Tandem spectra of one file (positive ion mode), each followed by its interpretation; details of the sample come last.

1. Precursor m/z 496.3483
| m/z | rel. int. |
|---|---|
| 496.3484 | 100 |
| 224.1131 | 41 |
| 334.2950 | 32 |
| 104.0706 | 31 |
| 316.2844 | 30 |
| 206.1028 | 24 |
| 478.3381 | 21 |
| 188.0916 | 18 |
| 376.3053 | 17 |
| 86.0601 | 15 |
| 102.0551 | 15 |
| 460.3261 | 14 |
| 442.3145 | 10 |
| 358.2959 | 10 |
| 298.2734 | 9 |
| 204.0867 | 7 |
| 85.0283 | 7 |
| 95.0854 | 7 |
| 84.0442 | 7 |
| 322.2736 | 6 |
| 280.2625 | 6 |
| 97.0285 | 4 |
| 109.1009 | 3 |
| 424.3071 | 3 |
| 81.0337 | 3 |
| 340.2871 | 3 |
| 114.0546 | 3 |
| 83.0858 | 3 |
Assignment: Ion C24H50NO9+, likely [M+H]+ of C24H49NO9; structure open. Retention 4.3 min.
Assigned peaks: 81.0337: C5H5O+; 83.0858: C6H11+; 84.0442: C4H6NO+; 85.0283: C4H5O2+; 86.0601: C4H8NO+; 95.0854: C7H11+; 97.0285: C5H5O2+; 102.0551: C4H8NO2+; 104.0706: C4H10NO2+; 109.1009: C8H13+; 114.0546: C5H8NO2+; 188.0916: C8H14NO4+; 204.0867: C8H14NO5+; 206.1028: C8H16NO5+; 224.1131: C8H18NO6+; 298.2734: C18H36NO2+ (loss of C6H14O7); 316.2844: C18H38NO3+ (loss of C6H12O6); 334.2950: C18H40NO4+ (loss of C6H10O5); 358.2959: C20H40NO4+ (loss of C4H10O5); 376.3053: C20H42NO5+ (loss of C4H8O4); 424.3071: C24H42NO5+ (loss of H8O4); 442.3145: C24H44NO6+ (loss of 3 H2O); 460.3261: C24H46NO7+ (loss of 2 H2O); 478.3381: C24H48NO8+ (loss of H2O); 496.3484: C24H50NO9+ precursor

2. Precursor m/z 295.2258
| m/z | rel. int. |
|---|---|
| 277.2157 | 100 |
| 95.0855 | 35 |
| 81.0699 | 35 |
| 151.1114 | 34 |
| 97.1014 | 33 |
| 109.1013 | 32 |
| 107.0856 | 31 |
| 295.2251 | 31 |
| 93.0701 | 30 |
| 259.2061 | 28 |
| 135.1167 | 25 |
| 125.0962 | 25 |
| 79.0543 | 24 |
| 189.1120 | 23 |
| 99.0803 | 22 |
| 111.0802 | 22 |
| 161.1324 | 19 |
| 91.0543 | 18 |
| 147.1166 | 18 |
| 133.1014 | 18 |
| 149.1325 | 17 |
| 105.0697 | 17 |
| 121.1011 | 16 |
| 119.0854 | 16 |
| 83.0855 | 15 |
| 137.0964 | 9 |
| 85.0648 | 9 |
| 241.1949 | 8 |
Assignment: The ion is C18H31O3+. Retention 4.3 min.
Assigned peaks: 79.0543: C6H7+; 81.0699: C6H9+; 83.0855: C6H11+; 85.0648: C5H9O+; 91.0543: C7H7+; 93.0701: C7H9+; 95.0855: C7H11+; 97.1014: C7H13+ (loss of C11H18O3); 99.0803: C6H11O+ (loss of C12H20O2); 105.0697: C8H9+ (loss of C10H22O3); 107.0856: C8H11+ (loss of C10H20O3); 109.1013: C8H13+ (loss of C10H18O3); 111.0802: C7H11O+ (loss of C11H20O2); 119.0854: C9H11+ (loss of C9H20O3); 121.1011: C9H13+ (loss of C9H18O3); 125.0962: C8H13O+ (loss of C10H18O2); 133.1014: C10H13+ (loss of C8H18O3); 135.1167: C10H15+ (loss of C8H16O3); 137.0964: C9H13O+ (loss of C9H18O2); 147.1166: C11H15+ (loss of C7H16O3); 149.1325: C11H17+ (loss of C7H14O3); 151.1114: C10H15O+ (loss of C8H16O2); 161.1324: C12H17+ (loss of C6H14O3); 241.1949: C18H25+ (loss of 3 H2O); 259.2061: C18H27O+ (loss of 2 H2O); 277.2157: C18H29O2+ (loss of H2O); 295.2251: C18H31O3+ precursor

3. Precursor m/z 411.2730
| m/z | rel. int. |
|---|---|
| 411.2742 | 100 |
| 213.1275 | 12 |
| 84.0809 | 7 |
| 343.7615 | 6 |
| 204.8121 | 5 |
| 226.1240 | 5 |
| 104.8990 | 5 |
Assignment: Not annotated. Retention 4.3 min.

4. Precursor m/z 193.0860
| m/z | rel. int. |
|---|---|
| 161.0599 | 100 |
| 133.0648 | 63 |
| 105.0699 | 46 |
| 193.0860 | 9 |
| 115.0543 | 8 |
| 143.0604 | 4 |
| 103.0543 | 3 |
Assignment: The ion is C11H13O3+. Retention 4.3 min.
Assigned peaks: 105.0699: C8H9+ (loss of C3H4O3); 115.0543: C9H7+ (loss of C2H6O3); 133.0648: C9H9O+ (loss of C2H4O2); 161.0599: C10H9O2+ (loss of CH4O); 193.0860: C11H13O3+ precursor

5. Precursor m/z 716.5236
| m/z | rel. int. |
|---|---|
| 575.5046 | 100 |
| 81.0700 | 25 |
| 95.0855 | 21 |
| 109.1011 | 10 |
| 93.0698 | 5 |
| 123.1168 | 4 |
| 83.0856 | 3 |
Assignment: [M+H]+ of PE 34:2, C39H74NO8P (rule-based lipid annotation). Retention 4.3 min.
Assigned peaks: 81.0700: C6H9+; 93.0698: C7H9+; 95.0855: C7H11+; 109.1011: C8H13+; 123.1168: C9H15+; 575.5046: C37H67O4+ (loss of C2H8NO4P)

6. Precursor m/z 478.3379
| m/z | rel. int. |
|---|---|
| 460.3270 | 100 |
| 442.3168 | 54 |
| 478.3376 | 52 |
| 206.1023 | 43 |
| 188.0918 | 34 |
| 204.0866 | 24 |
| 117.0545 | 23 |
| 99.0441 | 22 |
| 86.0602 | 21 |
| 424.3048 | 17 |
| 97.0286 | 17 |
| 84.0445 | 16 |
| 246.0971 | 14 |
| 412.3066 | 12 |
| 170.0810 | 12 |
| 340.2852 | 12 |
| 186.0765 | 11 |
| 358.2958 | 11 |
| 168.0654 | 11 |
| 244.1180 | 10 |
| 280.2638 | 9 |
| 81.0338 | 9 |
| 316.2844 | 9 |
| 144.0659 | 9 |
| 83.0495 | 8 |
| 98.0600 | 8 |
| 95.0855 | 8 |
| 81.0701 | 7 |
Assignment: Ion C24H48NO8+, likely [M+H]+ of C24H47NO8; structure open. Retention 4.3 min.
Assigned peaks: 81.0338: C5H5O+; 81.0701: C6H9+; 83.0495: C5H7O+; 84.0445: C4H6NO+; 86.0602: C4H8NO+; 95.0855: C7H11+; 97.0286: C5H5O2+; 98.0600: C5H8NO+; 99.0441: C5H7O2+; 117.0545: C5H9O3+; 144.0659: C6H10NO3+; 168.0654: C8H10NO3+; 170.0810: C8H12NO3+; 186.0765: C8H12NO4+; 188.0918: C8H14NO4+; 204.0866: C8H14NO5+; 206.1023: C8H16NO5+; 244.1180: C11H18NO5+; 246.0971: C10H16NO6+; 280.2638: C18H34NO+ (loss of C6H14O7); 316.2844: C18H38NO3+ (loss of C6H10O5); 340.2852: C20H38NO3+ (loss of C4H10O5); 358.2958: C20H40NO4+ (loss of C4H8O4); 412.3066: C23H42NO5+ (loss of CH6O3); 424.3048: C24H42NO5+ (loss of 3 H2O); 442.3168: C24H44NO6+ (loss of 2 H2O); 460.3270: C24H46NO7+ (loss of H2O); 478.3376: C24H48NO8+ precursor

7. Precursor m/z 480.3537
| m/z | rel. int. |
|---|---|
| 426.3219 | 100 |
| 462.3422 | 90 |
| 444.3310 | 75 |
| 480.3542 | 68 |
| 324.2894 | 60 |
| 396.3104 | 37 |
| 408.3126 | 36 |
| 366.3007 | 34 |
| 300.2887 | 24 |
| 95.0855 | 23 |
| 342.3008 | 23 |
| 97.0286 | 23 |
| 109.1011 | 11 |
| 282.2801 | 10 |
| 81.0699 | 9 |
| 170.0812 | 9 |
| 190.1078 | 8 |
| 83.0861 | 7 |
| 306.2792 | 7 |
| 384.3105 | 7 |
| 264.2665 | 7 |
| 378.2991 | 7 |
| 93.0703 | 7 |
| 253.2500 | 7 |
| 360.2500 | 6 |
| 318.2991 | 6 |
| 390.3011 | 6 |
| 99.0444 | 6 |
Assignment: Ion C24H50NO8+, likely [M+H]+ of C24H49NO8; structure open. Retention 4.4 min.
Assigned peaks: 81.0699: C6H9+; 83.0861: C6H11+; 93.0703: C7H9+; 95.0855: C7H11+; 97.0286: C5H5O2+; 99.0444: C5H7O2+; 109.1011: C8H13+; 170.0812: C8H12NO3+; 190.1078: C8H16NO4+; 282.2801: C18H36NO+ (loss of C6H14O7); 300.2887: C18H38NO2+ (loss of C6H12O6); 318.2991: C18H40NO3+ (loss of C6H10O5); 342.3008: C20H40NO3+ (loss of C4H10O5); 366.3007: C22H40NO3+ (loss of C2H10O5); 378.2991: C23H40NO3+ (loss of CH10O5); 384.3105: C22H42NO4+ (loss of C2H8O4); 390.3011: C24H40NO3+ (loss of H10O5); 396.3104: C23H42NO4+ (loss of CH8O4); 408.3126: C24H42NO4+ (loss of H8O4); 426.3219: C24H44NO5+ (loss of 3 H2O); 444.3310: C24H46NO6+ (loss of 2 H2O); 462.3422: C24H48NO7+ (loss of H2O); 480.3542: C24H50NO8+ precursor

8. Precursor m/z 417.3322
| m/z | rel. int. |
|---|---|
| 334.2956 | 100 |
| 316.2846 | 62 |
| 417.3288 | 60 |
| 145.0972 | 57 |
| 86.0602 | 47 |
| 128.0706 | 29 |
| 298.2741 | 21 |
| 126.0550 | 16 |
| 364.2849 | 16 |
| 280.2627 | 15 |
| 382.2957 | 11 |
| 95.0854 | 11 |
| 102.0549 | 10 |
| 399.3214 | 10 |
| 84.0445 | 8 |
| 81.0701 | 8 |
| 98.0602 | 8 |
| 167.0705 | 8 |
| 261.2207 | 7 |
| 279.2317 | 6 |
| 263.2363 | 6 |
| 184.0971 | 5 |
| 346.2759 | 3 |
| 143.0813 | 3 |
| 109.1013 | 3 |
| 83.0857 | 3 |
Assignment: No annotation. Retention 4.4 min.

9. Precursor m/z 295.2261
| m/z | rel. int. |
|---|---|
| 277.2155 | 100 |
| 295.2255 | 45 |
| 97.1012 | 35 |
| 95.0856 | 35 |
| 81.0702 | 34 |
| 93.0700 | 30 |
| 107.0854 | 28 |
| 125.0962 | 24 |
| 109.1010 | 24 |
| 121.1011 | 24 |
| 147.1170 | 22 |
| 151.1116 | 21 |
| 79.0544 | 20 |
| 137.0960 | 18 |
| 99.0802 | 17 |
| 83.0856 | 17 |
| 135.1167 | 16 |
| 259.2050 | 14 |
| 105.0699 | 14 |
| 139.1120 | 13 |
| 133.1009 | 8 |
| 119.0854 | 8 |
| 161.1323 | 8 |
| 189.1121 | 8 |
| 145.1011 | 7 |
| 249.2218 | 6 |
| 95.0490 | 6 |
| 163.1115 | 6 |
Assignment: The ion is C18H31O3+. Retention 4.4 min.
Assigned peaks: 79.0544: C6H7+; 81.0702: C6H9+; 83.0856: C6H11+; 93.0700: C7H9+; 95.0490: C6H7O+; 95.0856: C7H11+; 97.1012: C7H13+ (loss of C11H18O3); 99.0802: C6H11O+ (loss of C12H20O2); 105.0699: C8H9+ (loss of C10H22O3); 107.0854: C8H11+ (loss of C10H20O3); 109.1010: C8H13+ (loss of C10H18O3); 119.0854: C9H11+ (loss of C9H20O3); 121.1011: C9H13+ (loss of C9H18O3); 125.0962: C8H13O+ (loss of C10H18O2); 133.1009: C10H13+ (loss of C8H18O3); 135.1167: C10H15+ (loss of C8H16O3); 137.0960: C9H13O+ (loss of C9H18O2); 139.1120: C9H15O+ (loss of C9H16O2); 145.1011: C11H13+ (loss of C7H18O3); 147.1170: C11H15+ (loss of C7H16O3); 151.1116: C10H15O+ (loss of C8H16O2); 161.1323: C12H17+ (loss of C6H14O3); 163.1115: C11H15O+ (loss of C7H16O2); 249.2218: C17H29O+ (loss of CH2O2); 259.2050: C18H27O+ (loss of 2 H2O); 277.2155: C18H29O2+ (loss of H2O); 295.2255: C18H31O3+ precursor

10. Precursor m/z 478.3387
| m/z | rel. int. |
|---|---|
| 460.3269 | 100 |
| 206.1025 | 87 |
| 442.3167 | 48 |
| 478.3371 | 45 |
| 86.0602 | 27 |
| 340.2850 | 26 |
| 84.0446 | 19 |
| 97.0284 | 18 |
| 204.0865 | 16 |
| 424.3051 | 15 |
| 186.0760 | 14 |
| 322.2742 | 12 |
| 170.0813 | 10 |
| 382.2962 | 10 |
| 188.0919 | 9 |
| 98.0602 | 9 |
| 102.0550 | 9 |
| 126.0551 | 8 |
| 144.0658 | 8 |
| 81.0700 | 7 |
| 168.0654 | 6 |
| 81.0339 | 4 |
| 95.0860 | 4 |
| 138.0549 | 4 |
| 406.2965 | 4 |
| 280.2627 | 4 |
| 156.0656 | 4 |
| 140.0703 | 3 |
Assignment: Ion C24H48NO8+, likely [M+H]+ of C24H47NO8; structure open. Retention 4.6 min.
Assigned peaks: 81.0339: C5H5O+; 81.0700: C6H9+; 84.0446: C4H6NO+; 86.0602: C4H8NO+; 95.0860: C7H11+; 97.0284: C5H5O2+; 98.0602: C5H8NO+; 102.0550: C4H8NO2+; 126.0551: C6H8NO2+; 138.0549: C7H8NO2+; 144.0658: C6H10NO3+; 168.0654: C8H10NO3+; 170.0813: C8H12NO3+; 186.0760: C8H12NO4+; 188.0919: C8H14NO4+; 204.0865: C8H14NO5+; 206.1025: C8H16NO5+; 340.2850: C20H38NO3+ (loss of C4H10O5); 382.2962: C22H40NO4+ (loss of C2H8O4); 424.3051: C24H42NO5+ (loss of 3 H2O); 442.3167: C24H44NO6+ (loss of 2 H2O); 460.3269: C24H46NO7+ (loss of H2O); 478.3371: C24H48NO8+ precursor

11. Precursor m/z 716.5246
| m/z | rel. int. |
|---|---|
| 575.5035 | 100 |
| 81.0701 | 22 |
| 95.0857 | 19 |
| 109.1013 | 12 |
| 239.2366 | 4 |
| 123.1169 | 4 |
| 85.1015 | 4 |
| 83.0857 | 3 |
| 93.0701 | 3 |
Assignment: [M+H]+ of PE 34:2, C39H74NO8P (rule-based lipid annotation). Sum composition; the individual chains are not resolved. Retention 4.6 min.
Assigned peaks: 81.0701: C6H9+; 95.0857: C7H11+; 109.1013: C8H13+; 575.5035: C37H67O4+ (loss of C2H8NO4P)

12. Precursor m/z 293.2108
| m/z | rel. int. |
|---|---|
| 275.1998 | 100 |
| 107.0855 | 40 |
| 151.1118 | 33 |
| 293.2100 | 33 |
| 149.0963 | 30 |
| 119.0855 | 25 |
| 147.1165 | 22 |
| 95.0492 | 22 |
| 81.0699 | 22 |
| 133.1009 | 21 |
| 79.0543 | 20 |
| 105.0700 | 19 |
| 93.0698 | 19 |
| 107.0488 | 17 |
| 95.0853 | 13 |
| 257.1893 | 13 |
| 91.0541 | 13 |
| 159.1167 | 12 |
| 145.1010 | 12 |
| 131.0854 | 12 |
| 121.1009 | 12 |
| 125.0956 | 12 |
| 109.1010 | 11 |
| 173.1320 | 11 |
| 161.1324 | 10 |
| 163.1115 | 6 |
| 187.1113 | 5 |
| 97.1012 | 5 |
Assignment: The ion is C18H29O3+. Retention 4.6 min.
Assigned peaks: 79.0543: C6H7+; 81.0699: C6H9+; 91.0541: C7H7+; 93.0698: C7H9+; 95.0492: C6H7O+ (loss of C12H22O2); 95.0853: C7H11+ (loss of C11H18O3); 97.1012: C7H13+ (loss of C11H16O3); 105.0700: C8H9+ (loss of C10H20O3); 107.0488: C7H7O+ (loss of C11H22O2); 107.0855: C8H11+ (loss of C10H18O3); 109.1010: C8H13+ (loss of C10H16O3); 119.0855: C9H11+ (loss of C9H18O3); 121.1009: C9H13+ (loss of C9H16O3); 125.0956: C8H13O+ (loss of C10H16O2); 131.0854: C10H11+ (loss of C8H18O3); 133.1009: C10H13+ (loss of C8H16O3); 145.1010: C11H13+ (loss of C7H16O3); 147.1165: C11H15+ (loss of C7H14O3); 149.0963: C10H13O+ (loss of C8H16O2); 151.1118: C10H15O+ (loss of C8H14O2); 159.1167: C12H15+ (loss of C6H14O3); 161.1324: C12H17+ (loss of C6H12O3); 163.1115: C11H15O+ (loss of C7H14O2); 173.1320: C13H17+ (loss of C5H12O3); 257.1893: C18H25O+ (loss of 2 H2O); 275.1998: C18H27O2+ (loss of H2O); 293.2100: C18H29O3+ precursor

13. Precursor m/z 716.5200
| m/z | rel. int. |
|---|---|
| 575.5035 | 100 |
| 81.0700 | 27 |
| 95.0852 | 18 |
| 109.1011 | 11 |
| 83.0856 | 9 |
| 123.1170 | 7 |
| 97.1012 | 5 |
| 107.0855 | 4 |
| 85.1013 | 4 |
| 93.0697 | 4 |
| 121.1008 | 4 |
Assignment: Level 3: PE 34:2 | C39H74NO8P | [M+H]+. Retention 4.6 min.
Assigned peaks: 81.0700: C6H9+; 83.0856: C6H11+; 95.0852: C7H11+; 97.1012: C7H13+; 107.0855: C8H11+; 109.1011: C8H13+; 123.1170: C9H15+; 575.5035: C37H67O4+ (loss of C2H8NO4P)

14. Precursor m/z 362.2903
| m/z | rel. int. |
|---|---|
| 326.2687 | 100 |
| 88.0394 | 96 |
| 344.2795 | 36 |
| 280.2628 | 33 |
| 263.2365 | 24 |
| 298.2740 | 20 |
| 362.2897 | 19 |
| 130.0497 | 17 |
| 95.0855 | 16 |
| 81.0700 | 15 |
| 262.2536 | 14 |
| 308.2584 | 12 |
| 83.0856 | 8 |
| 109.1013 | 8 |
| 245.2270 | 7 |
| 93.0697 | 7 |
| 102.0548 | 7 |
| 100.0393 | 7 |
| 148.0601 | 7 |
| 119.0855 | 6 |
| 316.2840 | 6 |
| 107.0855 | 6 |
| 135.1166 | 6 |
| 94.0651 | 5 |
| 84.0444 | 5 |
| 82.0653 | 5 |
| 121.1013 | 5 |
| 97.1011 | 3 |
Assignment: Ion C19H40NO5+, likely [M+H]+ of C19H39NO5; structure open. Retention 4.7 min.
Assigned peaks: 81.0700: C6H9+; 82.0653: C5H8N+; 83.0856: C6H11+; 84.0444: C4H6NO+; 88.0394: C3H6NO2+; 93.0697: C7H9+; 94.0651: C6H8N+; 95.0855: C7H11+; 100.0393: C4H6NO2+; 102.0548: C4H8NO2+; 107.0855: C8H11+; 109.1013: C8H13+; 119.0855: C9H11+; 121.1013: C9H13+; 130.0497: C5H8NO3+; 135.1166: C10H15+; 148.0601: C5H10NO4+; 245.2270: C18H29+ (loss of CH11NO5); 262.2536: C18H32N+ (loss of CH8O5); 263.2365: C18H31O+ (loss of CH9NO4); 280.2628: C18H34NO+ (loss of CH6O4); 298.2740: C18H36NO2+ (loss of CH2O2 + H2O); 308.2584: C19H34NO2+ (loss of 3 H2O); 316.2840: C18H38NO3+ (loss of CH2O2); 326.2687: C19H36NO3+ (loss of 2 H2O); 344.2795: C19H38NO4+ (loss of H2O); 362.2897: C19H40NO5+ precursor

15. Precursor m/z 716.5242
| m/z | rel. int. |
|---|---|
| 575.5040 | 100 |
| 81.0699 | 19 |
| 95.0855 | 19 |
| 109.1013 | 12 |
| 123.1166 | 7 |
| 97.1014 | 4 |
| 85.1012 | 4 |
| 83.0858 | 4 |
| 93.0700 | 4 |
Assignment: Fragments are those of a phosphatidylethanolamine. Mass fits PE 34:2, C39H74NO8P, as [M+H]+. Sum composition; the individual chains are not resolved. Retention 4.7 min.
Assigned peaks: 81.0699: C6H9+; 95.0855: C7H11+; 97.1014: C7H13+; 109.1013: C8H13+; 123.1166: C9H15+; 575.5040: C37H67O4+ (loss of C2H8NO4P)

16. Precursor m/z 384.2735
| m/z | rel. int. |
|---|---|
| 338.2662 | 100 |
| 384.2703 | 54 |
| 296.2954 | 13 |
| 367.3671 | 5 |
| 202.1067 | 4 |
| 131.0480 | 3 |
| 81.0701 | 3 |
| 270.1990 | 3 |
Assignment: No confident match or formula. Retention 4.7 min.

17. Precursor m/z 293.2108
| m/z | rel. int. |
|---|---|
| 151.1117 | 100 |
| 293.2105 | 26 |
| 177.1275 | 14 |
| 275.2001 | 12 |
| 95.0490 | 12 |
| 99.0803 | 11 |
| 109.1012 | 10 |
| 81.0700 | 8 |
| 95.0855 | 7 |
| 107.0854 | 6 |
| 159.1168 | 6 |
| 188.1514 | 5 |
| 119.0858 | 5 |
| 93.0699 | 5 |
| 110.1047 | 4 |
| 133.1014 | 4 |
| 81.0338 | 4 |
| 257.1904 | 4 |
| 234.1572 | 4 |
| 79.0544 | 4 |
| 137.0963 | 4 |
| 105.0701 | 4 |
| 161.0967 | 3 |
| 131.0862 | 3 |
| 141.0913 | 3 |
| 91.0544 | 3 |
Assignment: The ion is C18H29O3+. Retention 4.7 min.
Assigned peaks: 81.0338: C5H5O+; 81.0700: C6H9+; 93.0699: C7H9+; 95.0490: C6H7O+ (loss of C12H22O2); 95.0855: C7H11+ (loss of C11H18O3); 99.0803: C6H11O+ (loss of C12H18O2); 107.0854: C8H11+ (loss of C10H18O3); 109.1012: C8H13+ (loss of C10H16O3); 119.0858: C9H11+ (loss of C9H18O3); 133.1014: C10H13+ (loss of C8H16O3); 151.1117: C10H15O+ (loss of C8H14O2); 159.1168: C12H15+ (loss of C6H14O3); 177.1275: C12H17O+ (loss of C6H12O2); 257.1904: C18H25O+ (loss of 2 H2O); 275.2001: C18H27O2+ (loss of H2O); 293.2105: C18H29O3+ precursor

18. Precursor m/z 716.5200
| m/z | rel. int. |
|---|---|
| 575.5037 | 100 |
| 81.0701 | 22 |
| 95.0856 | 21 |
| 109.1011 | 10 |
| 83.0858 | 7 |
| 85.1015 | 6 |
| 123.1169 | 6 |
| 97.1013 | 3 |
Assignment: [M+H]+ of PE 34:2, C39H74NO8P (rule-based lipid annotation). Retention 4.8 min.
Assigned peaks: 81.0701: C6H9+; 83.0858: C6H11+; 85.1015: C6H13+; 95.0856: C7H11+; 109.1011: C8H13+; 123.1169: C9H15+; 575.5037: C37H67O4+ (loss of C2H8NO4P)

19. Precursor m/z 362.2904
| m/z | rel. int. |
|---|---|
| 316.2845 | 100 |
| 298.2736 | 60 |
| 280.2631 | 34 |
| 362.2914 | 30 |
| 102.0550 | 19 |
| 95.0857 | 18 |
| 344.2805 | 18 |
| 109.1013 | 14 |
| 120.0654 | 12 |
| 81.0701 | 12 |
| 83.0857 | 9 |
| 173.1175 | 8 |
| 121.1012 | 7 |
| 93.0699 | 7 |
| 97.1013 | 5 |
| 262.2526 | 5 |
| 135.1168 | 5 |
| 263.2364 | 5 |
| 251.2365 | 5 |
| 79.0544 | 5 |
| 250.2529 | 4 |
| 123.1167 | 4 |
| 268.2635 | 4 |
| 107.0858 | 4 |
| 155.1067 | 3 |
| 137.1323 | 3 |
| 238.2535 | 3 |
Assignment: Ion C19H40NO5+, likely [M+H]+ of C19H39NO5; structure open. Retention 4.8 min.
Assigned peaks: 79.0544: C6H7+; 81.0701: C6H9+; 83.0857: C6H11+; 93.0699: C7H9+; 95.0857: C7H11+; 97.1013: C7H13+; 102.0550: C4H8NO2+; 109.1013: C8H13+; 120.0654: C4H10NO3+; 121.1012: C9H13+; 123.1167: C9H15+; 135.1168: C10H15+; 173.1175: C9H17O3+ (loss of C10H23NO2); 250.2529: C17H32N+ (loss of C2H8O5); 251.2365: C17H31O+ (loss of C2H9NO4); 262.2526: C18H32N+ (loss of CH8O5); 263.2364: C18H31O+ (loss of CH9NO4); 280.2631: C18H34NO+ (loss of CH6O4); 298.2736: C18H36NO2+ (loss of CH2O2 + H2O); 316.2845: C18H38NO3+ (loss of CH2O2); 344.2805: C19H38NO4+ (loss of H2O); 362.2914: C19H40NO5+ precursor

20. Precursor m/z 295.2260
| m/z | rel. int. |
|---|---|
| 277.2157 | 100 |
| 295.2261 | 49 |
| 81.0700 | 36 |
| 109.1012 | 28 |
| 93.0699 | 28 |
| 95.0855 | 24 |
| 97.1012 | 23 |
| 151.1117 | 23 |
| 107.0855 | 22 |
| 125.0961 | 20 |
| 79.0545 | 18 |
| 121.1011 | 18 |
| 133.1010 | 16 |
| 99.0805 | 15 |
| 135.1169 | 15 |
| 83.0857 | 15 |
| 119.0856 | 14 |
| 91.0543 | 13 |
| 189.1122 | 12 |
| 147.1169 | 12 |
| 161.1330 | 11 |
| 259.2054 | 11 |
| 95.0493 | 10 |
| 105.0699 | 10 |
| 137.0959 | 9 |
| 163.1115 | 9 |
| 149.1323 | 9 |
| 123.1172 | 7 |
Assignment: The ion is C18H31O3+. Retention 4.8 min.
Assigned peaks: 79.0545: C6H7+; 81.0700: C6H9+; 83.0857: C6H11+; 91.0543: C7H7+; 93.0699: C7H9+; 95.0493: C6H7O+; 95.0855: C7H11+; 97.1012: C7H13+ (loss of C11H18O3); 99.0805: C6H11O+ (loss of C12H20O2); 105.0699: C8H9+ (loss of C10H22O3); 107.0855: C8H11+ (loss of C10H20O3); 109.1012: C8H13+ (loss of C10H18O3); 119.0856: C9H11+ (loss of C9H20O3); 121.1011: C9H13+ (loss of C9H18O3); 123.1172: C9H15+ (loss of C9H16O3); 125.0961: C8H13O+ (loss of C10H18O2); 133.1010: C10H13+ (loss of C8H18O3); 135.1169: C10H15+ (loss of C8H16O3); 137.0959: C9H13O+ (loss of C9H18O2); 147.1169: C11H15+ (loss of C7H16O3); 149.1323: C11H17+ (loss of C7H14O3); 151.1117: C10H15O+ (loss of C8H16O2); 161.1330: C12H17+ (loss of C6H14O3); 163.1115: C11H15O+ (loss of C7H16O2); 259.2054: C18H27O+ (loss of 2 H2O); 277.2157: C18H29O2+ (loss of H2O); 295.2261: C18H31O3+ precursor

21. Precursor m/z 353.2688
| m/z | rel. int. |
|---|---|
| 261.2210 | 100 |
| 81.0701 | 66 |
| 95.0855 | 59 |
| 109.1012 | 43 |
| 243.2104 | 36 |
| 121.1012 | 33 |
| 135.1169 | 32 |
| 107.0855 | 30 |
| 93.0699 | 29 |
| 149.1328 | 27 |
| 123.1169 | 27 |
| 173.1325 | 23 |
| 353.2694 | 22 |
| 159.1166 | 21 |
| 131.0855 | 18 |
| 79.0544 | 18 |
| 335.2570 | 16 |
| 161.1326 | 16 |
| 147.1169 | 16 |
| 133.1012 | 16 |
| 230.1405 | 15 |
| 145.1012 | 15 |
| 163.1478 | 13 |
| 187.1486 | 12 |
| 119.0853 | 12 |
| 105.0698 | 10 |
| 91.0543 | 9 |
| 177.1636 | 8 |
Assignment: The ion is C21H37O4+. Likely class: Fatty Acyls. Retention 4.8 min.
Assigned peaks: 79.0544: C6H7+; 81.0701: C6H9+; 91.0543: C7H7+; 93.0699: C7H9+; 95.0855: C7H11+; 105.0698: C8H9+; 107.0855: C8H11+; 109.1012: C8H13+; 119.0853: C9H11+; 121.1012: C9H13+; 123.1169: C9H15+; 131.0855: C10H11+; 133.1012: C10H13+; 135.1169: C10H15+; 145.1012: C11H13+; 147.1169: C11H15+; 149.1328: C11H17+; 159.1166: C12H15+ (loss of C9H22O4); 161.1326: C12H17+ (loss of C9H20O4); 163.1478: C12H19+ (loss of C9H18O4); 173.1325: C13H17+ (loss of C8H20O4); 177.1636: C13H21+ (loss of C8H16O4); 187.1486: C14H19+ (loss of C7H18O4); 243.2104: C18H27+ (loss of C3H10O4); 261.2210: C18H29O+ (loss of C3H8O3); 335.2570: C21H35O3+ (loss of H2O); 353.2694: C21H37O4+ precursor

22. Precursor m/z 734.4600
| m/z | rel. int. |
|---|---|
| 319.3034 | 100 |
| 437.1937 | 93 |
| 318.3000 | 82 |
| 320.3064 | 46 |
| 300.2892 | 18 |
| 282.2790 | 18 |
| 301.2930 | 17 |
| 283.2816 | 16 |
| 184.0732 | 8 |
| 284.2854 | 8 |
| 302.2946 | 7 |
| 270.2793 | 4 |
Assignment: Not annotated. Retention 4.9 min.

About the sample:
Organism: Zea mays, Bacillus subtilis
Acquired on: Q-Exactive
Preparation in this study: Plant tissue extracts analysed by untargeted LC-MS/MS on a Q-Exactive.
Time: time point T3
Material: seed
Title: Corn Time Laps II
Accession: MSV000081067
